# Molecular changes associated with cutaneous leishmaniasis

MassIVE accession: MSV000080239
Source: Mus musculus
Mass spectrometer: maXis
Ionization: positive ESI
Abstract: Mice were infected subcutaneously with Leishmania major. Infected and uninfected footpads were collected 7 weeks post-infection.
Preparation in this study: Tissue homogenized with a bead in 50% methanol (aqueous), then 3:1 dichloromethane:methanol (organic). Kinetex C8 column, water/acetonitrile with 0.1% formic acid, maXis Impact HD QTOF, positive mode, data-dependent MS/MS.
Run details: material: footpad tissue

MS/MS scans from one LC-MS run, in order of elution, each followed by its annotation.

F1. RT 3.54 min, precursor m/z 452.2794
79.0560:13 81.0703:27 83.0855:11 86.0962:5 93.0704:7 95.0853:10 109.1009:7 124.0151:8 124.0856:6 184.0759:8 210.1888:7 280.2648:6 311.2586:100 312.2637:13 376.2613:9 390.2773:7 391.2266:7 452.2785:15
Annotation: Ion formula C21H43NO7P+; adduct and structure open. Likely class: Glycerophospholipids. Confidence 0.98.
Peak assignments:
- 79.0560 = C6H7+
- 81.0703 = C6H9+
- 83.0855 = C6H11+
- 86.0962 = C5H12N+
- 93.0704 = C7H9+
- 95.0853 = C7H11+
- 109.1009 = C8H13+
- 124.0151 = C2H7NO3P+
- 280.2648 = C18H34NO+ (loss of C3H9O6P)
- 311.2586 = C19H35O3+ (loss of C2H8NO4P)
- 376.2613 = C19H39NO4P+ (loss of C2H4O3)
- 390.2773 = C20H41NO4P+ (loss of CH2O3)
- 391.2266 = C19H36O6P+ (loss of C2H7NO)
- 452.2785 = C21H43NO7P+ (precursor)

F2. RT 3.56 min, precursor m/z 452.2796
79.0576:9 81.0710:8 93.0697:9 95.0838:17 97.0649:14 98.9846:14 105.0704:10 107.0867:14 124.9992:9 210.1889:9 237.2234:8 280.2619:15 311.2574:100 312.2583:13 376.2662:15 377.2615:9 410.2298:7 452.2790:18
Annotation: [M+H]+ of LPE 16:1, C21H42NO7P (rule-based lipid annotation).
Peak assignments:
- 81.0710 = C6H9+
- 93.0697 = C7H9+
- 97.0649 = C6H9O+
- 98.9846 = H4O4P+
- 105.0704 = C8H9+
- 107.0867 = C8H11+
- 237.2234 = C16H29O+
- 280.2619 = C18H34NO+ (loss of C3H9O6P)
- 311.2574 = C19H35O3+ (loss of C2H8NO4P)
- 376.2662 = C19H39NO4P+ (loss of C2H4O3)
- 410.2298 = C18H37NO7P+ (loss of C3H6)
- 452.2790 = C21H43NO7P+ (precursor)

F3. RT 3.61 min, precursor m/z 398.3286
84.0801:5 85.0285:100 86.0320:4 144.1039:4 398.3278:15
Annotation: CAR 16:1, C23H43NO4, [M+H]+; acylcarnitine by its class-specific fragments.
Peak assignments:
- 84.0801 = C5H10N+
- 85.0285 = C4H5O2+
- 144.1039 = C7H14NO2+
- 398.3278 = C23H44NO4+ (precursor)

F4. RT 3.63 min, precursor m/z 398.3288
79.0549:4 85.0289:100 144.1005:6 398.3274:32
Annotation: [M+H]+ of CAR 16:1, C23H43NO4 (rule-based lipid annotation).
Peak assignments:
- 79.0549 = C6H7+
- 85.0289 = C4H5O2+
- 398.3274 = C23H44NO4+ (precursor)

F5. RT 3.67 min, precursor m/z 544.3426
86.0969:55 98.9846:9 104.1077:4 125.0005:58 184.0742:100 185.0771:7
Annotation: Lipid: LPC 20:4 (C28H50NO7P, [M+H]+). The chain is known only by its carbons and double bonds.
Peak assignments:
- 86.0969 = C5H12N+
- 98.9846 = H4O4P+
- 104.1077 = C5H14NO+
- 125.0005 = C2H6O4P+
- 184.0742 = C5H15NO4P+

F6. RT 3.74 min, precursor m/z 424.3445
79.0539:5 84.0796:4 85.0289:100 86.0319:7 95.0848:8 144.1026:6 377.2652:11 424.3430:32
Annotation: Ion formula C25H46NO4+; adduct and structure open. Likely class: Fatty Acyls. Confidence 1.00.
Peak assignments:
- 79.0539 = C6H7+
- 84.0796 = C5H10N+
- 85.0289 = C4H5O2+
- 95.0848 = C7H11+
- 144.1026 = C7H14NO2+
- 424.3430 = C25H46NO4+ (precursor)

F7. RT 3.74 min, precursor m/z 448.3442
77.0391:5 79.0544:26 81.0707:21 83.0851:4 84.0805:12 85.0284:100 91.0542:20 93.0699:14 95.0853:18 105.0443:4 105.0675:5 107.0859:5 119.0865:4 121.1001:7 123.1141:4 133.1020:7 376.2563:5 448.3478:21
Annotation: C27H45NO4, [M+H]+: CAR 20:4 or an isomer (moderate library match). Belongs to acylcarnitine.
Peak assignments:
- 77.0391 = C6H5+
- 79.0544 = C6H7+
- 81.0707 = C6H9+
- 83.0851 = C6H11+
- 84.0805 = C5H10N+
- 85.0284 = C4H5O2+
- 91.0542 = C7H7+
- 93.0699 = C7H9+
- 95.0853 = C7H11+
- 107.0859 = C8H11+
- 119.0865 = C9H11+
- 121.1001 = C9H13+
- 133.1020 = C10H13+
- 448.3478 = C27H46NO4+ (precursor)

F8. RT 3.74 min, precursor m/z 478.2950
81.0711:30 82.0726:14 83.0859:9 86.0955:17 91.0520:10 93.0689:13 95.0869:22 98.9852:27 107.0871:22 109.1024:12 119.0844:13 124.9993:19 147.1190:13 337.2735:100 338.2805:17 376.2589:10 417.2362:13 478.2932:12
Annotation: [M+H]+ of LPE 18:2, C23H44NO7P (rule-based lipid annotation). Double-bond position and branching are not determined.
Peak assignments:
- 81.0711 = C6H9+
- 83.0859 = C6H11+
- 93.0689 = C7H9+
- 95.0869 = C7H11+
- 98.9852 = H4O4P+
- 107.0871 = C8H11+
- 109.1024 = C8H13+
- 119.0844 = C9H11+
- 147.1190 = C11H15+
- 337.2735 = C21H37O3+ (loss of C2H8NO4P)
- 338.2805 = C17H41NO3P+ (loss of C6H4O4)
- 376.2589 = C19H39NO4P+ (loss of C4H6O3)
- 478.2932 = C23H45NO7P+ (precursor)
